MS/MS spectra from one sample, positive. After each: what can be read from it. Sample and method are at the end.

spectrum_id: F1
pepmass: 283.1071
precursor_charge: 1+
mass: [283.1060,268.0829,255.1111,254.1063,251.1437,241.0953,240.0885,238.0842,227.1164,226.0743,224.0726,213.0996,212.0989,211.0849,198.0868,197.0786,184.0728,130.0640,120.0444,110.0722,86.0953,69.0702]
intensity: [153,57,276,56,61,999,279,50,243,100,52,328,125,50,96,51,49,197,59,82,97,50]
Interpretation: Ion formula C16H15N2O3+; adduct and structure open. Estimated probability 0.99.
Peak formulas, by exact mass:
  m/z 283.1060 C16H15N2O3+ (precursor)
  m/z 255.1111 C15H15N2O2+ (CO lost)
  m/z 241.0953 C14H13N2O2+ (C2H2O lost)
  m/z 240.0885 C14H12N2O2+•
  m/z 238.0842 C15H12NO2+ (CH3NO lost)
  m/z 227.1164 C14H15N2O+ (C2O2 lost)
  m/z 226.0743 C13H10N2O2+•
  m/z 211.0849 C13H11N2O+ (C3H4O2 lost)
  m/z 130.0640 C9H8N+ (C7H7NO3 lost)
  m/z 120.0444 C7H6NO+ (C9H9NO2 lost)
  m/z 69.0702 C5H9+

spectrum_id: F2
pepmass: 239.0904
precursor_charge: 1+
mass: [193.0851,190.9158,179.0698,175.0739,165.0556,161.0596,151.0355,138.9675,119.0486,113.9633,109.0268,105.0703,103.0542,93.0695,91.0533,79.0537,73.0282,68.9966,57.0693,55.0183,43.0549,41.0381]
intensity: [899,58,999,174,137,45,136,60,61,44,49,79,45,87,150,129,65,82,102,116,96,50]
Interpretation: Ion C12H15O5+, likely [M+H]+ of C12H14O5; structure open. Estimated probability 0.77.
Peak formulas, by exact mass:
  m/z 193.0851 C11H13O3+ (CH2O2 lost)
  m/z 179.0698 C10H11O3+ (C2H4O2 lost)
  m/z 175.0739 C11H11O2+ (CH2O2 + H2O lost)
  m/z 161.0596 C10H9O2+ (C2H6O3 lost)
  m/z 119.0486 C8H7O+ (C4H8O4 lost)
  m/z 105.0703 C8H9+ (C4H6O5 lost)
  m/z 103.0542 C8H7+ (C4H8O5 lost)
  m/z 93.0695 C7H9+ (C5H6O5 lost)
  m/z 91.0533 C7H7+ (C5H8O5 lost)
  m/z 79.0537 C6H7+ (C6H8O5 lost)
  m/z 73.0282 C3H5O2+ (C9H10O3 lost)
  m/z 68.9966 C3HO2+ (C9H14O3 lost)
  m/z 57.0693 C4H9+ (C8H6O5 lost)
  m/z 55.0183 C3H3O+ (C9H12O4 lost)
  m/z 43.0549 C3H7+ (C9H8O5 lost)
  m/z 41.0381 C3H5+ (C9H10O5 lost)
Possible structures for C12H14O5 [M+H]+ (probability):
  0.40 3-carboxy-4-methyl-5-propylene-2-furanpropanoic acid, CC=Cc1oc(CCC(=O)O)c(C(=O)O)c1C
  0.05 3,4-dimethyl-5-carboxyethyl-2-furanacrylic acid, Cc1c(C=CC(=O)O)oc(CCC(=O)O)c1C
  0.55 other

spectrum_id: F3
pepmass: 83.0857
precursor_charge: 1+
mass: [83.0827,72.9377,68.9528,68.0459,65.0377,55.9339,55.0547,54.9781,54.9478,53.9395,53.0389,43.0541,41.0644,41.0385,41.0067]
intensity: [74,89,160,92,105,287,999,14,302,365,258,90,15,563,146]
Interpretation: Ion formula C6H11+; adduct and structure open. Estimated probability 0.94.
Peak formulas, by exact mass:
  m/z 55.0547 C4H7+ (C2H4 lost)
  m/z 53.0389 C4H5+ (C2H6 lost)
  m/z 43.0541 C3H7+ (C3H4 lost)
  m/z 41.0385 C3H5+ (C3H6 lost)

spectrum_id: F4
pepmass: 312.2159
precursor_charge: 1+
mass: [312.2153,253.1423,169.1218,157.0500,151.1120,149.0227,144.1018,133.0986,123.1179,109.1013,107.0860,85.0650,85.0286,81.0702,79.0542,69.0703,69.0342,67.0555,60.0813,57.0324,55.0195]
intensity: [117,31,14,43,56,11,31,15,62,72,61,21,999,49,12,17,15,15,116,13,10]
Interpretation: CAR 10:2, C17H29NO4, [M+H]+; acylcarnitine by its class-specific fragments.
Peak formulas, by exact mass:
  m/z 312.2153 C17H30NO4+ (precursor)
  m/z 157.0500 C7H9O4+ (C10H21N lost)
  m/z 151.1120 C10H15O+ (C7H15NO3 lost)
  m/z 109.1013 C8H13+
  m/z 107.0860 C8H11+
  m/z 85.0286 C4H5O2+
  m/z 81.0702 C6H9+
  m/z 60.0813 C3H10N+

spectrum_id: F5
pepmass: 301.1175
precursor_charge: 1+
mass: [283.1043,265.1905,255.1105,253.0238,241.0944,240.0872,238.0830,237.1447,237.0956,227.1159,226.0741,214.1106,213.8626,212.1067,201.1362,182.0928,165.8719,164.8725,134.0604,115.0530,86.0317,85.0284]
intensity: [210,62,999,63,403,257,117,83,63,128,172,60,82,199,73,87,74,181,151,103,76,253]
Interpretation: Ion C16H17N2O4+, likely [M+H]+ of C16H16N2O4; structure open. Estimated probability 0.91.
Peak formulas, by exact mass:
  m/z 255.1105 C15H15N2O2+ (CH2O2 lost)
  m/z 240.0872 C14H12N2O2+•
  m/z 227.1159 C14H15N2O+ (C2H2O3 lost)
  m/z 226.0741 C13H10N2O2+•
  m/z 212.1067 C14H14NO+ (C2H3NO3 lost)
  m/z 134.0604 C8H8NO+ (C8H9NO3 lost)
  m/z 115.0530 C9H7+ (C7H10N2O4 lost)
  m/z 85.0284 C4H5O2+
Possible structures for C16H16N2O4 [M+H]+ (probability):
  0.04 C=CC1=C(C)C(=CC2=C(C)C(C=CC(=O)O)C(=O)N2)NC1=O (in silico)
  0.04 CC1=C(O)C2C(=O)c3c(O)c(C)cc(N)c3C(=O)C2C(N)=C1
  0.03 CCc1cc(=O)n(C)c2c1C(=O)C1=C(NC(O)C=C1C)C2=O
  0.89 other

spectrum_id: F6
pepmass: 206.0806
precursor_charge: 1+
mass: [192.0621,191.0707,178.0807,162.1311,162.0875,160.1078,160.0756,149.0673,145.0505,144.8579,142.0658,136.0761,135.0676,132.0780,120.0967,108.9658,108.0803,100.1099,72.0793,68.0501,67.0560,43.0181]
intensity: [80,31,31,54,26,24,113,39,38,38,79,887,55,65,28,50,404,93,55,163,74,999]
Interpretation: Ion formula C11H12NO3+; adduct and structure open. Estimated probability 0.98.
Peak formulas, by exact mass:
  m/z 160.0756 C10H10NO+ (CH2O2 lost)
  m/z 142.0658 C10H8N+ (CH2O2 + H2O lost)
  m/z 136.0761 C8H10NO+ (C3H2O2 lost)
  m/z 108.0803 C7H10N+ (C4H2O3 lost)
  m/z 68.0501 C4H6N+ (C7H6O3 lost)
  m/z 43.0181 C2H3O+ (C9H9NO2 lost)
Possible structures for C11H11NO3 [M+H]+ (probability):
  0.10 N-(4-acetylphenyl)-2-oxopropanamide, CC(=O)C(=O)Nc1ccc(C(C)=O)cc1
  0.90 other

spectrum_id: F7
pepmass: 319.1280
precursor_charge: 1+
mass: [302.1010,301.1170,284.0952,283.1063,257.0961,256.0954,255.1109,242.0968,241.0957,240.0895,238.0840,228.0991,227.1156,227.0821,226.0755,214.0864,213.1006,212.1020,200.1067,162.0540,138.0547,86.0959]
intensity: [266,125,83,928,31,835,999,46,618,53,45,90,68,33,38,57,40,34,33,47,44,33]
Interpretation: Ion C16H19N2O5+, likely [M+H]+ of C16H18N2O5; structure open. Estimated probability 0.70.
Peak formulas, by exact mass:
  m/z 302.1010 C16H16NO5+ (NH3 lost)
  m/z 301.1170 C16H17N2O4+ (H2O lost)
  m/z 283.1063 C16H15N2O3+ (2 H2O lost)
  m/z 256.0954 C15H14NO3+ (CH5NO2 lost)
  m/z 255.1109 C15H15N2O2+ (CH2O2 + H2O lost)
  m/z 241.0957 C14H13N2O2+ (C2H6O3 lost)
  m/z 238.0840 C15H12NO2+ (CH7NO3 lost)
  m/z 227.1156 C14H15N2O+ (C2H4O4 lost)
  m/z 214.0864 C13H12NO2+ (C3H7NO3 lost)
  m/z 213.1006 C13H13N2O+ (C3H6O4 lost)
  m/z 162.0540 C9H8NO2+ (C7H11NO3 lost)
  m/z 138.0547 C7H8NO2+ (C9H11NO3 lost)
Possible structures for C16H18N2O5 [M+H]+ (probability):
  0.08 C=CC1=C(C)C(=O)NC1(O)C=C1NC(=O)C(CCC(=O)O)=C1C
  0.06 C=CC1=C(C)C(O)(C=C2NC(=O)C(CCC(=O)O)=C2C)NC1=O
  0.86 other

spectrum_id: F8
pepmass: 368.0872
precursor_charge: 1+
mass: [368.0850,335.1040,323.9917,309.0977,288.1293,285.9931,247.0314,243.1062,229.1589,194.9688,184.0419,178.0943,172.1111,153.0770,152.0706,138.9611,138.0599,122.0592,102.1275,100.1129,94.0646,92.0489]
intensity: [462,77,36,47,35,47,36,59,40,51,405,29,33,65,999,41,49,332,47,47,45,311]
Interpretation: Level 3: C16H15F2N3O3S | [M+H]+ | Pantoprazole sulfide or isomer | COc1ccnc(CSc2nc3cc(OC(F)F)ccc3[nH]2)c1OC. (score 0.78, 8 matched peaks).
Peak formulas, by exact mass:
  m/z 368.0850 C16H16F2N3O3S+ (precursor)
  m/z 184.0419 C8H10NO2S+ (C8H6F2N2O lost)
  m/z 122.0592 C7H8NO+
  m/z 94.0646 C6H8N+
  m/z 92.0489 C6H6N+

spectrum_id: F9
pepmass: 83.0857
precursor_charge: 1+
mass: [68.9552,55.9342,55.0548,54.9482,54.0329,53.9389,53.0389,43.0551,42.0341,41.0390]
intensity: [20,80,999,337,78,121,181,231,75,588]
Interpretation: Ion formula C6H11+; adduct and structure open. Estimated probability 0.94.
Peak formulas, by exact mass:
  m/z 55.0548 C4H7+ (C2H4 lost)
  m/z 53.0389 C4H5+ (C2H6 lost)
  m/z 43.0551 C3H7+ (C3H4 lost)
  m/z 41.0390 C3H5+ (C3H6 lost)

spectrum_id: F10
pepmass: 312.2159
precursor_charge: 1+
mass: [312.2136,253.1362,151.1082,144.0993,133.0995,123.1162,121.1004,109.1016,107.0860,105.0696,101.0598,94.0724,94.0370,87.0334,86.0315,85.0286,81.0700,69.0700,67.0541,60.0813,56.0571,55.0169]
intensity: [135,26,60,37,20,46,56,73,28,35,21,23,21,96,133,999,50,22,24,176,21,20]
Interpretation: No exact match. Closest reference: CAR 8:1 ([M+H]+ 286.2013), shifted by +26.0157 (+C2H2). (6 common, 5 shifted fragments) Likely C17H29NO4, observed as [M+H]+. The link is tentative. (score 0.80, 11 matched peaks).
Peak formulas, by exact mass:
  m/z 312.2136 C17H30NO4+ (precursor)
  m/z 123.1162 C9H15+ (C8H15NO4 lost)
  m/z 109.1016 C8H13+
  m/z 107.0860 C8H11+
  m/z 85.0286 C4H5O2+
  m/z 81.0700 C6H9+
  m/z 69.0700 C5H9+
  m/z 60.0813 C3H10N+
  m/z 55.0169 C3H3O+

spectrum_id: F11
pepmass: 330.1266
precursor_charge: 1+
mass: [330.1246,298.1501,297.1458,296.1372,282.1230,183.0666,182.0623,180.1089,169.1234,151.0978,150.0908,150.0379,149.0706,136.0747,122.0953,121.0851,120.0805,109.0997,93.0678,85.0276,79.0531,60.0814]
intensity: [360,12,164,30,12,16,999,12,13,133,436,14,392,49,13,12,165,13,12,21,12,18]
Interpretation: Neutral formula C17H19N3O2S ([M+H]+); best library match Ufiprazole, SMILES COc1ccc2nc(SCc3ncc(C)c(OC)c3C)[nH]c2c1. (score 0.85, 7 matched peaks).
Peak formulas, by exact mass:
  m/z 330.1246 C17H20N3O2S+ (precursor)
  m/z 297.1458 C17H19N3O2+•
  m/z 182.0623 C9H12NOS+ from *SCc1ncc(C)c(OC)c1C
  m/z 151.0978 C9H13NO+•
  m/z 150.0908 C9H12NO+ from *Cc1ncc(C)c(OC)c1C
  m/z 149.0706 C8H9N2O+ from *c1nc2ccc(OC)cc2[nH]1
  m/z 136.0747 C8H10NO+ from *c1ncc(C)c(OC)c1C
  m/z 120.0805 C8H10N+

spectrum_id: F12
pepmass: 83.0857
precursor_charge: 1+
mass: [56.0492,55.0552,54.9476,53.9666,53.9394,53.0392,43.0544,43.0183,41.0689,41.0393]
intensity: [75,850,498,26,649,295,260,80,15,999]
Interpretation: Ion formula C6H11+; adduct and structure open. Estimated probability 0.94.
Peak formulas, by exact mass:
  m/z 55.0552 C4H7+ (C2H4 lost)
  m/z 53.0392 C4H5+ (C2H6 lost)
  m/z 43.0544 C3H7+ (C3H4 lost)
  m/z 41.0393 C3H5+ (C3H6 lost)

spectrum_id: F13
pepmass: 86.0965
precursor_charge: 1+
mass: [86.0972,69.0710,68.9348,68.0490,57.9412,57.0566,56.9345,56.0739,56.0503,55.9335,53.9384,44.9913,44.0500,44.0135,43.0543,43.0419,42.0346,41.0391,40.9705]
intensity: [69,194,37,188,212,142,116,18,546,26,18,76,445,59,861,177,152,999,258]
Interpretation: Ion formula C5H12N+; adduct and structure open. May be an in-source fragment. Estimated probability 1.00.
Peak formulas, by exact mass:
  m/z 86.0972 C5H12N+ (precursor)
  m/z 69.0710 C5H9+ (NH3 lost)
  m/z 56.0503 C3H6N+ (C2H6 lost)
  m/z 44.0500 C2H6N+ (C3H6 lost)
  m/z 43.0543 C3H7+ (C2H5N lost)
  m/z 42.0346 C2H4N+ (C3H8 lost)
  m/z 41.0391 C3H5+ (C2H7N lost)

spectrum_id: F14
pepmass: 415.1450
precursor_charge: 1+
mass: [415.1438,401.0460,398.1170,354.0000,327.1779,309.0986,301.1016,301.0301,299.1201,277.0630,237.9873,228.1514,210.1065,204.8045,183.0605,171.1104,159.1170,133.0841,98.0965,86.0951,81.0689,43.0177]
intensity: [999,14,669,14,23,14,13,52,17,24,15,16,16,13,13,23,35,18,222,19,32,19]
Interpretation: C17H20F6N2O3, seen as [M+H]+; assigned to flecainide, O=C(NCC1CCCCN1)c1cc(OCC(F)(F)F)ccc1OCC(F)(F)F. Estimated probability 0.91.
Peak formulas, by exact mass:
  m/z 415.1438 C17H21F6N2O3+ (precursor)
  m/z 398.1170 C17H18F6NO3+ (NH3 lost)
  m/z 301.0301 C11H7F6O3+ from *C(=O)c1cc(OCC(F)(F)F)ccc1OCC(F)(F)F
  m/z 98.0965 C6H12N+ from *CC1CCCCN1
  m/z 81.0689 C6H9+
Possible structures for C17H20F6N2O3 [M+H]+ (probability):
  0.91 flecainide, O=C(NCC1CCCCN1)c1cc(OCC(F)(F)F)ccc1OCC(F)(F)F
  0.09 other

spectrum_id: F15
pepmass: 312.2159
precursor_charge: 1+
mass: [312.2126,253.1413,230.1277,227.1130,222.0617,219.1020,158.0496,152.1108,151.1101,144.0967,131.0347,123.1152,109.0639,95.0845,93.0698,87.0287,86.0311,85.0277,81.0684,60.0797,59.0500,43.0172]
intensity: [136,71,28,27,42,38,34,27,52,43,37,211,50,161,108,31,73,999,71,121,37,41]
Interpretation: Lipid: CAR 10:2 (C17H29NO4, [M+H]+).
Peak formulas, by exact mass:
  m/z 312.2126 C17H30NO4+ (precursor)
  m/z 253.1413 C14H21O4+ (C3H9N lost)
  m/z 109.0639 C7H9O+
  m/z 95.0845 C7H11+
  m/z 93.0698 C7H9+
  m/z 85.0277 C4H5O2+
  m/z 81.0684 C6H9+
  m/z 60.0797 C3H10N+
  m/z 43.0172 C2H3O+

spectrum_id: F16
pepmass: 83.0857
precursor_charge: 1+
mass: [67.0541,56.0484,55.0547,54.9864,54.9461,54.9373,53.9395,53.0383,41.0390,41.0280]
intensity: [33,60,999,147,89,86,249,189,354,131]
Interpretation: Ion formula C6H11+; adduct and structure open. Estimated probability 0.94.
Peak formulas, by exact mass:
  m/z 55.0547 C4H7+ (C2H4 lost)
  m/z 53.0383 C4H5+ (C2H6 lost)
  m/z 41.0390 C3H5+ (C3H6 lost)

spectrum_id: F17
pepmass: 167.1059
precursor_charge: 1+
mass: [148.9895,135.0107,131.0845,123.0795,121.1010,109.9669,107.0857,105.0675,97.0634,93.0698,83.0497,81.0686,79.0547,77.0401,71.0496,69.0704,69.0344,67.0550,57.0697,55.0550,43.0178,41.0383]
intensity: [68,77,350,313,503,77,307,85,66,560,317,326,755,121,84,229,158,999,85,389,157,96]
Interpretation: Ion C10H15O2+, likely [M+H]+ of C10H14O2; structure open. Estimated probability 0.74.
Peak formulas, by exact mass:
  m/z 131.0845 C10H11+ (2 H2O lost)
  m/z 123.0795 C8H11O+ (C2H4O lost)
  m/z 121.1010 C9H13+ (CH2O2 lost)
  m/z 107.0857 C8H11+ (C2H4O2 lost)
  m/z 97.0634 C6H9O+ (C4H6O lost)
  m/z 93.0698 C7H9+ (C3H6O2 lost)
  m/z 83.0497 C5H7O+ (C5H8O lost)
  m/z 81.0686 C6H9+ (C4H6O2 lost)
  m/z 79.0547 C6H7+ (C4H8O2 lost)
  m/z 71.0496 C4H7O+ (C6H8O lost)
  m/z 69.0704 C5H9+ (C5H6O2 lost)
  m/z 69.0344 C4H5O+ (C6H10O lost)
  m/z 67.0550 C5H7+ (C5H8O2 lost)
  m/z 57.0697 C4H9+ (C6H6O2 lost)
  m/z 55.0550 C4H7+ (C6H8O2 lost)
  m/z 43.0178 C2H3O+ (C8H12O lost)
  m/z 41.0383 C3H5+ (C7H10O2 lost)

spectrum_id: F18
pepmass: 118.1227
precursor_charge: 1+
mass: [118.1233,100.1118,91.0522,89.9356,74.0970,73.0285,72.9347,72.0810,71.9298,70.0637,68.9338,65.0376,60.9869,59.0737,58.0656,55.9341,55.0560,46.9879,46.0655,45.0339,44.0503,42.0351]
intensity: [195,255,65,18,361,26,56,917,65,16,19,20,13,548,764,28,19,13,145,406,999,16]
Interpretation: Putatively N,N-Diethylethanolamine (C6H15NO, [M+H]+): CCN(CC)CCO. (Organonitrogen compounds). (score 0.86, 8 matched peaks).
Peak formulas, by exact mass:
  m/z 118.1233 C6H16NO+ (precursor)
  m/z 100.1118 C6H14N+ (H2O lost)
  m/z 74.0970 C4H12N+ (C2H4O lost)
  m/z 72.0810 C4H10N+ (C2H6O lost)
  m/z 58.0656 C3H8N+ (C3H8O lost)
  m/z 46.0655 C2H8N+ (C4H8O lost)
  m/z 45.0339 C2H5O+ (C4H11N lost)
  m/z 44.0503 C2H6N+ (C4H10O lost)

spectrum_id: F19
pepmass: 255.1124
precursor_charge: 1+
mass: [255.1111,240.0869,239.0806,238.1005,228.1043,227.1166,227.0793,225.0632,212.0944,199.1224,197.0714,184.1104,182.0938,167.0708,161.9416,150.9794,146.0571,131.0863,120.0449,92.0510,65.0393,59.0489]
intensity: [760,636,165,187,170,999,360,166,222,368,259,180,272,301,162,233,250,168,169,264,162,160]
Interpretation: Ion C15H15N2O2+, likely [M+H]+ of C15H14N2O2; structure open. Estimated probability 0.90.
Peak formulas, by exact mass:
  m/z 255.1111 C15H15N2O2+ (precursor)
  m/z 240.0869 C14H12N2O2+•
  m/z 239.0806 C14H11N2O2+ (CH4 lost)
  m/z 227.1166 C14H15N2O+ (CO lost)
  m/z 227.0793 C13H11N2O2+ (C2H4 lost)
  m/z 212.0944 C13H12N2O+•
  m/z 199.1224 C13H15N2+ (C2O2 lost)
  m/z 197.0714 C12H9N2O+ (C3H6O lost)
  m/z 184.1104 C13H14N+ (C2HNO2 lost)
  m/z 131.0863 C10H11+ (C5H4N2O2 lost)
  m/z 120.0449 C7H6NO+ (C8H9NO lost)
  m/z 65.0393 C5H5+ (C10H10N2O2 lost)
  m/z 59.0489 C3H7O+ (C12H8N2O lost)

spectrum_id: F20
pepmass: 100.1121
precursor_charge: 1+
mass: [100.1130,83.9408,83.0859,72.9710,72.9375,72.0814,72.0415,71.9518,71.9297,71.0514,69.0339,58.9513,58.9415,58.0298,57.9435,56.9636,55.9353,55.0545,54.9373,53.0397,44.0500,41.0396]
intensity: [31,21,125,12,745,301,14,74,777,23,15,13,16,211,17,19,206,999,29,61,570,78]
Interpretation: Ion C6H14N+, likely [M+H]+ of C6H13N; structure open. Estimated probability 0.97.
Peak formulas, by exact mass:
  m/z 100.1130 C6H14N+ (precursor)
  m/z 83.0859 C6H11+ (NH3 lost)
  m/z 72.0814 C4H10N+ (C2H4 lost)
  m/z 55.0545 C4H7+ (C2H7N lost)
  m/z 53.0397 C4H5+ (C2H9N lost)
  m/z 44.0500 C2H6N+ (C4H8 lost)
  m/z 41.0396 C3H5+ (C3H9N lost)
Possible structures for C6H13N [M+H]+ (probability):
  0.23 CC1CCCCN1
  0.06 4-Methylpiperidine, CC1CCNCC1
  0.05 Hexamethyleneimine, C1CCCNCC1
  0.05 Cyclohexylamine, NC1CCCCC1
  0.61 other

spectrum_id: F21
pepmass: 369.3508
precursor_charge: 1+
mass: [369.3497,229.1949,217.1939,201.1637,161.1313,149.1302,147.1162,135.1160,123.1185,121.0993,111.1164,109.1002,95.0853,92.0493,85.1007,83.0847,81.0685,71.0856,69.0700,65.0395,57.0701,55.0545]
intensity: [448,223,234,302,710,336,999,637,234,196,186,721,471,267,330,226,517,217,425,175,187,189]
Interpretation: Ion formula C27H45+; adduct and structure open. Likely class: Steroids and steroid derivatives. Estimated probability 1.00.
Peak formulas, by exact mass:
  m/z 369.3497 C27H45+ (precursor)
  m/z 229.1949 C17H25+ (C10H20 lost)
  m/z 217.1939 C16H25+ (C11H20 lost)
  m/z 201.1637 C15H21+ (C12H24 lost)
  m/z 161.1313 C12H17+
  m/z 147.1162 C11H15+
  m/z 135.1160 C10H15+
  m/z 111.1164 C8H15+
  m/z 109.1002 C8H13+
  m/z 95.0853 C7H11+
  m/z 85.1007 C6H13+
  m/z 83.0847 C6H11+
  m/z 81.0685 C6H9+
  m/z 71.0856 C5H11+
  m/z 69.0700 C5H9+
  m/z 65.0395 C5H5+
  m/z 57.0701 C4H9+
  m/z 55.0545 C4H7+

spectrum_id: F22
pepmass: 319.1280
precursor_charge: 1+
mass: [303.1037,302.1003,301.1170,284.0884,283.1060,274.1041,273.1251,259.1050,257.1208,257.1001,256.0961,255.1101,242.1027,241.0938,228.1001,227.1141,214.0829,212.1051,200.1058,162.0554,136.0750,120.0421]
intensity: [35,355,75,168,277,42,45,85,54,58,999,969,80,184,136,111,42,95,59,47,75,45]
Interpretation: Ion C16H19N2O5+, likely [M+H]+ of C16H18N2O5; structure open. Estimated probability 0.86.
Peak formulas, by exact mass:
  m/z 302.1003 C16H16NO5+ (NH3 lost)
  m/z 301.1170 C16H17N2O4+ (H2O lost)
  m/z 283.1060 C16H15N2O3+ (2 H2O lost)
  m/z 256.0961 C15H14NO3+ (CH5NO2 lost)
  m/z 255.1101 C12H17NO5+•
  m/z 242.1027 C11H16NO5+ (C5H3N lost)
  m/z 241.0938 C11H15NO5+•
  m/z 228.1001 C14H14NO2+ (C2H5NO3 lost)
  m/z 212.1051 C14H14NO+ (C2H5NO4 lost)
  m/z 200.1058 C13H14NO+ (C3H5NO4 lost)
  m/z 162.0554 C9H8NO2+ (C7H11NO3 lost)
  m/z 136.0750 C8H10NO+ (C8H9NO4 lost)
Possible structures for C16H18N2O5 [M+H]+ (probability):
  0.16 C=CC1=C(C)C(=O)NC1=CC1(O)NC(=O)C(CCC(=O)O)=C1C
  0.15 C=CC1=C(C)C(=O)NC1(O)C=C1NC(=O)C(CCC(=O)O)=C1C
  0.12 C=CC1=C(C)C(O)(C=C2NC(=O)C(CCC(=O)O)=C2C)NC1=O
  0.12 C=CC1=C(C)C(=CC2(O)NC(=O)C(CCC(=O)O)=C2C)NC1=O
  0.45 other

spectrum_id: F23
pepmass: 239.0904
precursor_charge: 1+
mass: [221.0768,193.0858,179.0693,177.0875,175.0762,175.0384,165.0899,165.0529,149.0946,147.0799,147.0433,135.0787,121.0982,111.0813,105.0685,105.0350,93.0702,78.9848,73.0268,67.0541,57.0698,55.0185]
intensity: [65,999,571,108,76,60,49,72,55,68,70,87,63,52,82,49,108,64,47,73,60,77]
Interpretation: Ion C12H15O5+, likely [M+H]+ of C12H14O5; structure open. Estimated probability 0.77.
Peak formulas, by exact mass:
  m/z 193.0858 C11H13O3+ (CH2O2 lost)
  m/z 179.0693 C10H11O3+ (C2H4O2 lost)
  m/z 175.0762 C11H11O2+ (CH2O2 + H2O lost)
  m/z 175.0384 C10H7O3+ (C2H8O2 lost)
  m/z 165.0899 C10H13O2+ (C2H2O3 lost)
  m/z 149.0946 C10H13O+ (C2H2O4 lost)
  m/z 147.0799 C10H11O+ (C2H4O4 lost)
  m/z 147.0433 C9H7O2+ (C3H8O3 lost)
  m/z 111.0813 C7H11O+ (C5H4O4 lost)
  m/z 105.0685 C8H9+ (C4H6O5 lost)
  m/z 93.0702 C7H9+ (C5H6O5 lost)
  m/z 67.0541 C5H7+ (C7H8O5 lost)
  m/z 57.0698 C4H9+ (C8H6O5 lost)
  m/z 55.0185 C3H3O+ (C9H12O4 lost)
Possible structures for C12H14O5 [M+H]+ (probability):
  0.40 3-carboxy-4-methyl-5-propylene-2-furanpropanoic acid, CC=Cc1oc(CCC(=O)O)c(C(=O)O)c1C
  0.05 3,4-dimethyl-5-carboxyethyl-2-furanacrylic acid, Cc1c(C=CC(=O)O)oc(CCC(=O)O)c1C
  0.55 other

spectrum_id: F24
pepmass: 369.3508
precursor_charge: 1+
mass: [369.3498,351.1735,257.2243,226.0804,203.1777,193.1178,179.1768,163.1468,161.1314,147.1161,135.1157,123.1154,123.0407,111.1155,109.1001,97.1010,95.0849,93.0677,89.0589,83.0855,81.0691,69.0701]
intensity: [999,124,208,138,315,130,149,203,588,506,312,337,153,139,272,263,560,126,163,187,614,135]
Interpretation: Ion formula C27H45+; adduct and structure open. Estimated probability 1.00.
Peak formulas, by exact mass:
  m/z 369.3498 C27H45+ (precursor)
  m/z 257.2243 C19H29+ (C8H16 lost)
  m/z 203.1777 C15H23+ (C12H22 lost)
  m/z 163.1468 C12H19+
  m/z 161.1314 C12H17+
  m/z 147.1161 C11H15+
  m/z 135.1157 C10H15+
  m/z 123.1154 C9H15+
  m/z 111.1155 C8H15+
  m/z 109.1001 C8H13+
  m/z 97.1010 C7H13+
  m/z 95.0849 C7H11+
  m/z 83.0855 C6H11+
  m/z 81.0691 C6H9+
  m/z 69.0701 C5H9+

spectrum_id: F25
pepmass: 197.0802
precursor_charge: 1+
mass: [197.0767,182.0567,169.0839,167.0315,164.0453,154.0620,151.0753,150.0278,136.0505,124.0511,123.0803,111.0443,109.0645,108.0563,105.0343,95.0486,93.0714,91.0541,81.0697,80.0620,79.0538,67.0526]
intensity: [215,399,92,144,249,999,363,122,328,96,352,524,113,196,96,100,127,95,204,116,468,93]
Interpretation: Ion formula C10H13O4+; adduct and structure open. Estimated probability 1.00.
Peak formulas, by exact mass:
  m/z 182.0567 C9H10O4+•
  m/z 164.0453 C9H8O3+•
  m/z 154.0620 C8H10O3+•
  m/z 151.0753 C9H11O2+ (CH2O2 lost)
  m/z 136.0505 C8H8O2+•
  m/z 123.0803 C8H11O+ (C2H2O3 lost)
  m/z 111.0443 C6H7O2+ (C4H6O2 lost)
  m/z 109.0645 C7H9O+ (C3H4O3 lost)
  m/z 108.0563 C7H8O+•
  m/z 105.0343 C7H5O+ (C3H8O3 lost)
  m/z 95.0486 C6H7O+ (C4H6O3 lost)
  m/z 91.0541 C7H7+ (C3H6O4 lost)
  m/z 81.0697 C6H9+ (C4H4O4 lost)
  m/z 79.0538 C6H7+ (C4H6O4 lost)

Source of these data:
Organism or sample type: Homo sapiens
Instrument: 6545 Q-TOF LC/MS
Study: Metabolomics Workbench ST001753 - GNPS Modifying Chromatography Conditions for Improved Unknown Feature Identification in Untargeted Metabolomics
Keywords: GNPS
